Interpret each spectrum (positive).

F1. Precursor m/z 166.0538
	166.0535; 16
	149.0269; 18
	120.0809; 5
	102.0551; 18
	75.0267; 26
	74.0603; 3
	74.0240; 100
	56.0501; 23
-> [M+H]+, C5H11NO3S, CS(=O)CCC(N)C(=O)O, Methionine sulfoxide [level 2]. Elutes at 0.8 min.
Peak formulas, by exact mass: 56.0501 C3H6N+ (loss of C2H6O3S); 74.0240 C2H4NO2+ (loss of C3H8OS); 74.0603 C3H8NO+ (loss of C2H4O2S); 102.0551 C4H8NO2+ (loss of CH4OS); 149.0269 C5H9O3S+ (loss of NH3); 166.0535 C5H12NO3S+ (precursor)

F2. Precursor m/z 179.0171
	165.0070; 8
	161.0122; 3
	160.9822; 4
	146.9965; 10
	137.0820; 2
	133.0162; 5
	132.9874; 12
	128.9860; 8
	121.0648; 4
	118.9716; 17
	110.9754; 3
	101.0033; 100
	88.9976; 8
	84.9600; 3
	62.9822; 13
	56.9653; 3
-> The ion is C4H12NaO2S2+. This ion alone may not settle the call. Elutes at 0.8 min.
Peak formulas, by exact mass: 101.0033 C2H6NaOS+ (loss of C2H6OS)

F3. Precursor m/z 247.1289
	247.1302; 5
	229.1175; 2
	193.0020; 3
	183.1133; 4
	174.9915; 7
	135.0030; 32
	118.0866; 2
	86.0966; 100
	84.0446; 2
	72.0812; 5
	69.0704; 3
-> C10H19N2O5+; most likely C10H18N2O5 as [M+H]+. No structure assigned. Elutes at 0.8 min.
Peak formulas, by exact mass: 72.0812 C4H10N+ (loss of C6H9NO5); 86.0966 C5H12N+ (loss of C5H7NO5); 135.0030 C2H3N2O5+ (loss of C8H16); 247.1302 C10H19N2O5+ (precursor)
Structure candidates for C10H18N2O5 [M+H]+, most likely first: Ile-Asp, CCC(C)C(N)C(=O)NC(CC(=O)O)C(=O)O 0.14; Leu-Asp, CC(C)CC(N)C(=O)NC(CC(=O)O)C(=O)O 0.12; Asp-Ile, CCC(C)C(NC(=O)C(N)CC(=O)O)C(=O)O 0.03; not listed 0.71

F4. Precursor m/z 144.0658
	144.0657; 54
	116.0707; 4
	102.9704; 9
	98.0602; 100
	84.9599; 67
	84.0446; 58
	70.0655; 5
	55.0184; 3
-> The ion is C6H10NO3+. Elutes at 0.9 min.
Peak formulas, by exact mass: 70.0655 C4H8N+ (loss of C2H2O3); 84.0446 C4H6NO+ (loss of C2H4O2); 98.0602 C5H8NO+ (loss of CH2O2); 116.0707 C5H10NO2+ (loss of CO); 144.0657 C6H10NO3+ (precursor)

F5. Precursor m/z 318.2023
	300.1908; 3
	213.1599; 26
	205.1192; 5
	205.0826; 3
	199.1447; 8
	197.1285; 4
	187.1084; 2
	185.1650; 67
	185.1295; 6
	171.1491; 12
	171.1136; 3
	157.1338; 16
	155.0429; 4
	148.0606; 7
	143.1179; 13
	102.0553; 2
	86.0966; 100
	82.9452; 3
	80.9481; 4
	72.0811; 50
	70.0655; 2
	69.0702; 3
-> C14H28N3O5+; most likely C14H27N3O5 as [M+H]+. No structure assigned. Class: Polypeptides. Elutes at 1.0 min.
Peak formulas, by exact mass: 72.0811 C4H10N+; 86.0966 C5H12N+; 143.1179 C7H15N2O+ (loss of C7H13NO4); 148.0606 C5H10NO4+ (loss of C9H18N2O); 157.1338 C8H17N2O+ (loss of C6H11NO4); 171.1491 C9H19N2O+ (loss of C5H9NO4); 185.1295 C9H17N2O2+ (loss of C5H11NO3); 185.1650 C10H21N2O+ (loss of C4H7NO4); 199.1447 C10H19N2O2+ (loss of C4H9NO3); 205.1192 C8H17N2O4+ (loss of C6H11NO); 213.1599 C11H21N2O2+ (loss of C3H7NO3)
Structure candidates for C14H27N3O5 [M+H]+, most likely first: Val-Ile-Ser, CCC(C)C(NC(=O)C(N)C(C)C)C(=O)NC(CO)C(=O)O 0.13; Val-Leu-Ser, CC(C)CC(NC(=O)C(N)C(C)C)C(=O)NC(CO)C(=O)O 0.06; Ile-Val-Ser, CCC(C)C(N)C(=O)NC(C(=O)NC(CO)C(=O)O)C(C)C 0.06; Leu-Val-Ser, CC(C)CC(N)C(=O)NC(C(=O)NC(CO)C(=O)O)C(C)C 0.03; not listed 0.72

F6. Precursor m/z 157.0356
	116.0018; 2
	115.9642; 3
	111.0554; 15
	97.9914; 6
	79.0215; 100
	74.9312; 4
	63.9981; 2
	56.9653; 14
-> The ion is C4H13O2S2+. Elutes at 1.0 min.
Peak formulas, by exact mass: 79.0215 C2H7OS+ (loss of C2H6OS)

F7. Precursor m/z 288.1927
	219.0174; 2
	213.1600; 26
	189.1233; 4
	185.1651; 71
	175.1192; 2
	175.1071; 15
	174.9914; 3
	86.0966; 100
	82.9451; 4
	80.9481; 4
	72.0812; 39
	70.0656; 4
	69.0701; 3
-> C13H26N3O4+; most likely C13H25N3O4 as [M+H]+. No structure assigned. Elutes at 1.0 min.
Peak formulas, by exact mass: 72.0812 C4H10N+; 86.0966 C5H12N+; 175.1071 C7H15N2O3+ (loss of C6H11NO); 185.1651 C10H21N2O+ (loss of C3H5NO3); 189.1233 C8H17N2O3+ (loss of C5H9NO); 213.1600 C11H21N2O2+ (loss of C2H5NO2)
Structure candidates for C13H25N3O4 [M+H]+, most likely first: Ile-Val-Gly, CCC(C)C(N)C(=O)NC(C(=O)NCC(=O)O)C(C)C 0.43; Val-Ile-Gly, CCC(C)C(NC(=O)C(N)C(C)C)C(=O)NCC(=O)O 0.04; not listed 0.53

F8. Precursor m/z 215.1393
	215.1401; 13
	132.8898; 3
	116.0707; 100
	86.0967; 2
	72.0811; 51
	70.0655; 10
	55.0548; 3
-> Level 2: Valylproline | C10H18N2O3 | [M+H]+ | C1CCN(C(=O)C(N)C(C)C)C1C(=O)O. Elutes at 1.1 min.
Peak formulas, by exact mass: 55.0548 C4H7+ (loss of C6H12N2O3); 70.0655 C4H8N+ pyrrolinium (proline/pyrrolidine immonium); 72.0811 C4H10N+ valine immonium; 86.0967 C5H12N+ (loss of C5H7NO3); 116.0707 C5H10NO2+ (loss of C5H9NO); 215.1401 C10H19N2O3+ (precursor)

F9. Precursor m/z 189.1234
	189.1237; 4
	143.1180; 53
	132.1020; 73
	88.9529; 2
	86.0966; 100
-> C8H17N2O3+; most likely C8H16N2O3 as [M+H]+. No structure assigned. Elutes at 1.1 min.
Peak formulas, by exact mass: 86.0966 C5H12N+ (loss of C3H5NO3); 132.1020 C6H14NO2+ (loss of C2H3NO); 143.1180 C7H15N2O+ (loss of CH2O2); 189.1237 C8H17N2O3+ (precursor)
Structure candidates for C8H16N2O3 [M+H]+, most likely first: Gly-Ile, CCC(C)C(NC(=O)CN)C(=O)O 0.16; Gly-Leu, CC(C)CC(NC(=O)CN)C(=O)O 0.12; not listed 0.72

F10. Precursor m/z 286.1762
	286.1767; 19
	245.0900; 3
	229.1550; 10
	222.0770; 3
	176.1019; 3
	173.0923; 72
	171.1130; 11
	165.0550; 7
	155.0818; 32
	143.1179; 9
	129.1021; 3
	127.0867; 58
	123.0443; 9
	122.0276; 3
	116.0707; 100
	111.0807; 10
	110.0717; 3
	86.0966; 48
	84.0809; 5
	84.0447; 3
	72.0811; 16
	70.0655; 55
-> C13H24N3O4+; most likely C13H23N3O4 as [M+H]+. No structure assigned. Elutes at 1.3 min.
Peak formulas, by exact mass: 70.0655 C4H8N+; 72.0811 C4H10N+; 84.0809 C5H10N+; 86.0966 C5H12N+; 111.0807 C7H11O+ (loss of C6H13N3O3); 116.0707 C5H10NO2+ (loss of C8H14N2O2); 123.0443 C7H7O2+ (loss of C6H17N3O2); 127.0867 C6H11N2O+ (loss of C7H13NO3); 143.1179 C7H15N2O+ (loss of C6H9NO3); 155.0818 C7H11N2O2+ (loss of C6H13NO2); 171.1130 C8H15N2O2+ (loss of C5H9NO2); 173.0923 C7H13N2O3+ (loss of C6H11NO); 229.1550 C11H21N2O3+ (loss of C2H3NO); 286.1767 C13H24N3O4+ (precursor)
Structure candidates for C13H23N3O4 [M+H]+, most likely first: Gly-Pro-Ile, CCC(C)C(NC(=O)C1CCCN1C(=O)CN)C(=O)O 0.15; Gly-Pro-Leu, CC(C)CC(NC(=O)C1CCCN1C(=O)CN)C(=O)O 0.10; not listed 0.75

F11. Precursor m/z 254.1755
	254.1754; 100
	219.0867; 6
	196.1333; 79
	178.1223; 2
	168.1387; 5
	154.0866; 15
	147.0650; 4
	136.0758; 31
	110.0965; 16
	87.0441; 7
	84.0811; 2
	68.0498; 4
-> The ion is C14H24NO3+. Elutes at 1.3 min.
Peak formulas, by exact mass: 68.0498 C4H6N+ (loss of C10H18O3); 87.0441 C4H7O2+ (loss of C10H17NO); 110.0965 C7H12N+ (loss of C7H12O3); 136.0758 C8H10NO+ (loss of C6H14O2); 154.0866 C8H12NO2+ (loss of C6H12O); 168.1387 C10H18NO+ (loss of C4H6O2); 196.1333 C11H18NO2+ (loss of C3H6O); 254.1754 C14H24NO3+ (precursor)

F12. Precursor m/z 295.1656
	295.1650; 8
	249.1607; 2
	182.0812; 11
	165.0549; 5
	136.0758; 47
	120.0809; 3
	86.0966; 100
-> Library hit: Ile-Tyr; C15H22N2O4; [M+H]+; CCC(C)C(N)C(=O)NC(Cc1ccc(O)cc1)C(=O)O. Stereochemistry is not determined. Elutes at 1.6 min.
Peak formulas, by exact mass: 86.0966 C5H12N+; 120.0809 C8H10N+ (loss of C7H13NO4); 136.0758 C8H10NO+ (loss of C7H13NO3); 165.0549 C9H9O3+ (loss of C6H14N2O); 182.0812 C9H12NO3+ (loss of C6H11NO); 295.1650 C15H23N2O4+ (precursor)

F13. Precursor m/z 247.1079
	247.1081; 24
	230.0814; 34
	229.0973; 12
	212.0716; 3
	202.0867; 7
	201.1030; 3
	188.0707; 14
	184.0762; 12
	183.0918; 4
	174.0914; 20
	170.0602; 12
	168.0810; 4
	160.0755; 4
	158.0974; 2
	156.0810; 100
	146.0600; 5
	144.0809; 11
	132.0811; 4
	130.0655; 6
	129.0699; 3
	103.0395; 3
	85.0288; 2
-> C13H15N2O3+; most likely C13H14N2O3 as [M+H]+. No structure assigned. Elutes at 2.6 min.
Peak formulas, by exact mass: 130.0655 C9H8N+ (loss of C4H7NO3); 132.0811 C9H10N+ (loss of C4H5NO3); 144.0809 C10H10N+ (loss of C3H5NO3); 146.0600 C9H8NO+ (loss of C4H7NO2); 156.0810 C11H10N+ (loss of C2H5NO3); 160.0755 C10H10NO+ (loss of C3H5NO2); 168.0810 C12H10N+ (loss of CH5NO3); 170.0602 C11H8NO+ (loss of C2H7NO2); 174.0914 C11H12NO+ (loss of C2H3NO2); 184.0762 C12H10NO+ (loss of CH5NO2); 188.0707 C11H10NO2+ (loss of C2H5NO); 202.0867 C12H12NO2+ (loss of CH3NO); 229.0973 C13H13N2O2+ (loss of H2O); 230.0814 C13H12NO3+ (loss of NH3); 247.1081 C13H15N2O3+ (precursor)
Structure candidates for C13H14N2O3 [M+H]+, most likely first: O=C(O)C1Cc2c([nH]c3ccccc23)C(CO)N1 0.43; 2-amino-5-(1H-indol-3-yl)-4-oxopentanoic acid, NC(CC(=O)Cc1c[nH]c2ccccc12)C(=O)O 0.04; not listed 0.53

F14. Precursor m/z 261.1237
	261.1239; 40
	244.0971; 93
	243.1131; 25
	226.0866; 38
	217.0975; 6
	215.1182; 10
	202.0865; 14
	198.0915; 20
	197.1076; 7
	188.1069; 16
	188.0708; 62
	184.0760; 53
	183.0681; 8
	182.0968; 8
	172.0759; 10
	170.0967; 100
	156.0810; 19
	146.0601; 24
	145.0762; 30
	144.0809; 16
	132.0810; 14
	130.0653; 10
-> Precursor ion composition C14H17N2O3+; no structure assigned. Elutes at 2.8 min.
Peak formulas, by exact mass: 130.0653 C9H8N+ (loss of C5H9NO3); 132.0810 C9H10N+ (loss of C5H7NO3); 144.0809 C10H10N+ (loss of C4H7NO3); 145.0762 C9H9N2+ (loss of C5H8O3); 146.0601 C9H8NO+ (loss of C5H9NO2); 156.0810 C11H10N+ (loss of C3H7NO3); 170.0967 C12H12N+ (loss of C2H5NO3); 172.0759 C11H10NO+ (loss of C3H7NO2); 182.0968 C13H12N+ (loss of CH5NO3); 184.0760 C12H10NO+ (loss of C2H7NO2); 188.0708 C11H10NO2+ (loss of C3H7NO); 188.1069 C12H14NO+ (loss of C2H3NO2); 197.1076 C13H13N2+ (loss of CH2O2 + H2O); 198.0915 C13H12NO+ (loss of CH5NO2); 202.0865 C12H12NO2+ (loss of C2H5NO); 215.1182 C13H15N2O+ (loss of CH2O2); 217.0975 C12H13N2O2+ (loss of C2H4O); 226.0866 C14H12NO2+ (loss of H2O + NH3); 243.1131 C14H15N2O2+ (loss of H2O); 244.0971 C14H14NO3+ (loss of NH3); 261.1239 C14H17N2O3+ (precursor)

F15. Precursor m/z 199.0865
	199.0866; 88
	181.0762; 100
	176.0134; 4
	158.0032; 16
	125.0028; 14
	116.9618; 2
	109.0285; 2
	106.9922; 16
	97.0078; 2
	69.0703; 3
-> C12H11N2O+; most likely C12H10N2O as [M+H]+. No structure assigned. Elutes at 3.4 min.
Peak formulas, by exact mass: 181.0762 C12H9N2+ (loss of H2O); 199.0866 C12H11N2O+ (precursor)
Structure candidates for C12H10N2O [M+H]+, most likely first: OCc1nccc2c1[nH]c1ccccc12 0.07; 9H-pyrido[3,4-b]indol-3-ylmethanol, OCc1cc2c(cn1)[nH]c1ccccc12 0.05; 4-Nitrosodiphenylamine, O=Nc1ccc(Nc2ccccc2)cc1 0.03; not listed 0.85

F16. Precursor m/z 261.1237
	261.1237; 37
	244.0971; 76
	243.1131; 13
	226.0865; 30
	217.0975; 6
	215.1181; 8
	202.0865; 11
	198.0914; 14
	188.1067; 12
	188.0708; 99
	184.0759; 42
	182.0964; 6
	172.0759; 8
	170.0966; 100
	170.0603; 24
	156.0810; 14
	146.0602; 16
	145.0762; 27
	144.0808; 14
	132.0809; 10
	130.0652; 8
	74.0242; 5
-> Level 4: C14H16N2O3 | [M+H]+. Elutes at 3.5 min.
Peak formulas, by exact mass: 74.0242 C2H4NO2+ (loss of C12H13NO); 130.0652 C9H8N+ (loss of C5H9NO3); 132.0809 C9H10N+ (loss of C5H7NO3); 144.0808 C10H10N+ (loss of C4H7NO3); 145.0762 C9H9N2+ (loss of C5H8O3); 146.0602 C9H8NO+ (loss of C5H9NO2); 156.0810 C11H10N+ (loss of C3H7NO3); 170.0603 C11H8NO+ (loss of C3H9NO2); 170.0966 C12H12N+ (loss of C2H5NO3); 172.0759 C11H10NO+ (loss of C3H7NO2); 182.0964 C13H12N+ (loss of CH5NO3); 184.0759 C12H10NO+ (loss of C2H7NO2); 188.0708 C11H10NO2+ (loss of C3H7NO); 188.1067 C12H14NO+ (loss of C2H3NO2); 198.0914 C13H12NO+ (loss of CH5NO2); 202.0865 C12H12NO2+ (loss of C2H5NO); 215.1181 C13H15N2O+ (loss of CH2O2); 217.0975 C12H13N2O2+ (loss of C2H4O); 226.0865 C14H12NO2+ (loss of H2O + NH3); 243.1131 C14H15N2O2+ (loss of H2O); 244.0971 C14H14NO3+ (loss of NH3); 261.1237 C14H17N2O3+ (precursor)

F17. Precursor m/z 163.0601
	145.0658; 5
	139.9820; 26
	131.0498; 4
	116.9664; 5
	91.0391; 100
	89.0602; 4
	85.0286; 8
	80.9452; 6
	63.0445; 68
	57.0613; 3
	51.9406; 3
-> The ion is C6H11O5+. Elutes at 3.7 min.
Peak formulas, by exact mass: 63.0445 C2H7O2+ (loss of C4H4O3); 85.0286 C4H5O2+ (loss of C2H6O3); 89.0602 C4H9O2+ (loss of C2H2O3); 91.0391 C3H7O3+ (loss of C3H4O2)

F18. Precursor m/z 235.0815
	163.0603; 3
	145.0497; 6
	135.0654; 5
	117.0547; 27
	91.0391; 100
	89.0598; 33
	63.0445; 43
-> C9H15O7+; most likely C9H14O7 as [M+H]+. No structure assigned. Elutes at 3.7 min.
Peak formulas, by exact mass: 63.0445 C2H7O2+ (loss of C7H8O5); 89.0598 C4H9O2+ (loss of C5H6O5); 91.0391 C3H7O3+ (loss of C6H8O4); 117.0547 C5H9O3+ (loss of C4H6O4); 135.0654 C5H11O4+ (loss of C4H4O3); 145.0497 C6H9O4+ (loss of C3H6O3)
Structure candidates for C9H14O7 [M+H]+, most likely first: 2-[2-(2-hydroxypropanoyloxy)propanoyloxy]propanoic acid, CC(O)C(=O)OC(C)C(=O)OC(C)C(=O)O 0.38; CC(O)C(=O)OC(=O)C(C)OC(=O)C(C)O 0.05; COC(=O)COC(=O)C(C)OC(=O)C(C)O 0.04; not listed 0.53

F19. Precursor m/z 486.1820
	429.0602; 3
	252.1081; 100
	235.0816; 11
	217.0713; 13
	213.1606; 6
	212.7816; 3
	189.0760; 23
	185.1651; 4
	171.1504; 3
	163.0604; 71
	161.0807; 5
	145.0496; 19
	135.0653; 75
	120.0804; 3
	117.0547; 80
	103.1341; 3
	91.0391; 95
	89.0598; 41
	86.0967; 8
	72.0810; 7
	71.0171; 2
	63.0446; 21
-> Best ion formula, uncertain: C18H32NO14+. Elutes at 3.8 min.
Peak formulas, by exact mass: 63.0446 C2H7O2+; 89.0598 C4H9O2+; 91.0391 C3H7O3+; 117.0547 C5H9O3+; 135.0653 C5H11O4+; 145.0496 C6H9O4+; 161.0807 C7H13O4+; 163.0604 C6H11O5+; 189.0760 C8H13O5+; 217.0713 C9H13O6+; 235.0816 C9H15O7+; 252.1081 C9H18NO7+

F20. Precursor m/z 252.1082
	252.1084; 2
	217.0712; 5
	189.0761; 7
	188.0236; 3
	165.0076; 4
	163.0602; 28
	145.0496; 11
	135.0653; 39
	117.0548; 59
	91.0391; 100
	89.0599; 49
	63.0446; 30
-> The ion is C9H18NO7+. Elutes at 3.9 min.
Peak formulas, by exact mass: 63.0446 C2H7O2+ (loss of C7H11NO5); 89.0599 C4H9O2+ (loss of C5H9NO5); 91.0391 C3H7O3+ (loss of C6H11NO4); 117.0548 C5H9O3+ (loss of C4H9NO4); 135.0653 C5H11O4+ (loss of C4H7NO3); 145.0496 C6H9O4+ (loss of C3H9NO3); 163.0602 C6H11O5+ (loss of C3H7NO2); 189.0761 C8H13O5+ (loss of CH5NO2); 217.0712 C9H13O6+ (loss of H2O + NH3); 252.1084 C9H18NO7+ (precursor)

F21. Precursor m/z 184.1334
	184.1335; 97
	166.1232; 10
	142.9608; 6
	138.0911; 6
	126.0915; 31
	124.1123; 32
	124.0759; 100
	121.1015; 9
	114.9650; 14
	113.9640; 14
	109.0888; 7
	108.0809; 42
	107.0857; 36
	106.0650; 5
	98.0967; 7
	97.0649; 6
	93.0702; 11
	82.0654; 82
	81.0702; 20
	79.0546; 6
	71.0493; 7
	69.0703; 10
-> The ion is C10H18NO2+. Elutes at 3.9 min.
Peak formulas, by exact mass: 69.0703 C5H9+ (loss of C5H9NO2); 71.0493 C4H7O+ (loss of C6H11NO); 79.0546 C6H7+ (loss of C4H11NO2); 81.0702 C6H9+ (loss of C4H9NO2); 82.0654 C5H8N+ (loss of C5H10O2); 93.0702 C7H9+ (loss of C3H9NO2); 97.0649 C6H9O+ (loss of C4H9NO); 98.0967 C6H12N+ (loss of C4H6O2); 106.0650 C7H8N+ (loss of C3H10O2); 107.0857 C8H11+ (loss of C2H7NO2); 108.0809 C7H10N+ (loss of C3H8O2); 121.1015 C9H13+ (loss of CH5NO2); 124.0759 C7H10NO+ (loss of C3H8O); 124.1123 C8H14N+ (loss of C2H4O2); 126.0915 C7H12NO+ (loss of C3H6O); 138.0911 C8H12NO+ (loss of C2H6O); 166.1232 C10H16NO+ (loss of H2O); 184.1335 C10H18NO2+ (precursor)

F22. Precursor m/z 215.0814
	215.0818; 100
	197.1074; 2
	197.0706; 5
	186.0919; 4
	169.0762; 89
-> Best ion formula, uncertain: C12H11N2O2+. Elutes at 3.9 min.
Peak formulas, by exact mass: 169.0762 C11H9N2+ (loss of CH2O2); 197.0706 C12H9N2O+ (loss of H2O); 215.0818 C12H11N2O2+ (precursor)
Structure candidates for C12H10N2O2 [M+H]+, most likely first: 4,9-dihydro-3H-pyrido[3,4-b]indole-3-carboxylic acid, O=C(O)C1Cc2c([nH]c3ccccc23)C=N1 0.35; not listed 0.65

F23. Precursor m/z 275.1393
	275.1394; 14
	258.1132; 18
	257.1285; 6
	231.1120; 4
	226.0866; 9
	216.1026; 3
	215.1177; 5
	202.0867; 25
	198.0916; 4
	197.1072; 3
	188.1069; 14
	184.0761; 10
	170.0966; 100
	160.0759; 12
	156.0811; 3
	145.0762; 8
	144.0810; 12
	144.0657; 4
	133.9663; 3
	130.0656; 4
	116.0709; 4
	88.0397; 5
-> C15H19N2O3+; most likely C15H18N2O3 as [M+H]+. No structure assigned. Elutes at 4.0 min.
Peak formulas, by exact mass: 88.0397 C3H6NO2+ (loss of C12H13NO); 144.0810 C10H10N+ (loss of C5H9NO3); 145.0762 C9H9N2+ (loss of C6H10O3); 160.0759 C10H10NO+ (loss of C5H9NO2); 170.0966 C12H12N+ (loss of C3H7NO3); 184.0761 C12H10NO+ (loss of C3H9NO2); 188.1069 C12H14NO+ (loss of C3H5NO2); 198.0916 C13H12NO+ (loss of C2H7NO2); 202.0867 C12H12NO2+ (loss of C3H7NO); 215.1177 C13H15N2O+ (loss of C2H4O2); 226.0866 C14H12NO2+ (loss of CH7NO); 257.1285 C15H17N2O2+ (loss of H2O); 258.1132 C15H16NO3+ (loss of NH3); 275.1394 C15H19N2O3+ (precursor)
Structure candidates for C15H18N2O3 [M+H]+, most likely first: COC(=O)C1Cc2c([nH]c3ccccc23)C(C(C)O)N1 (in silico) 0.12; not listed 0.88

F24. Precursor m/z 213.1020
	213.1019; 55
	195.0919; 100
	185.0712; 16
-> C13H13N2O+; most likely C13H12N2O as [M+H]+. No structure assigned. Elutes at 4.1 min.
Peak formulas, by exact mass: 185.0712 C11H9N2O+ (loss of C2H4); 195.0919 C13H11N2+ (loss of H2O); 213.1019 C13H13N2O+ (precursor)
Structure candidates for C13H12N2O [M+H]+, most likely first: Cordysinin C, CC(O)c1nccc2c1[nH]c1ccccc12 0.14; 2-(9H-beta-Carbolin-1-yl)ethanol, OCCc1nccc2c1[nH]c1ccccc12 0.06; 1-(1H-perimidin-2-yl)ethanol, CC(O)C1=Nc2cccc3cccc(c23)N1 0.04; 1-(9H-pyrido[3,4-b]indol-3-yl)ethanol, CC(O)c1cc2c(cn1)[nH]c1ccccc12 0.03; not listed 0.73

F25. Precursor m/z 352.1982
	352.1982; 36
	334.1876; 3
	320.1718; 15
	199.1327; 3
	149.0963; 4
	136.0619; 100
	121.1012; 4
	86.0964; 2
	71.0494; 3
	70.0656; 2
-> C16H26N5O4+; most likely C16H25N5O4 as [M+H]+. No structure assigned. Elutes at 4.2 min.
Peak formulas, by exact mass: 136.0619 C5H6N5+; 320.1718 C15H22N5O3+ (loss of CH4O); 352.1982 C16H26N5O4+ (precursor)

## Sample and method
Mass spectrometer: Q Exactive
Sample: extract: methanol-water 1:1; method: reverse phase C18, positive ESI, Q Exactive; material: Pickles
Dataset: Burger ingredients common human diet
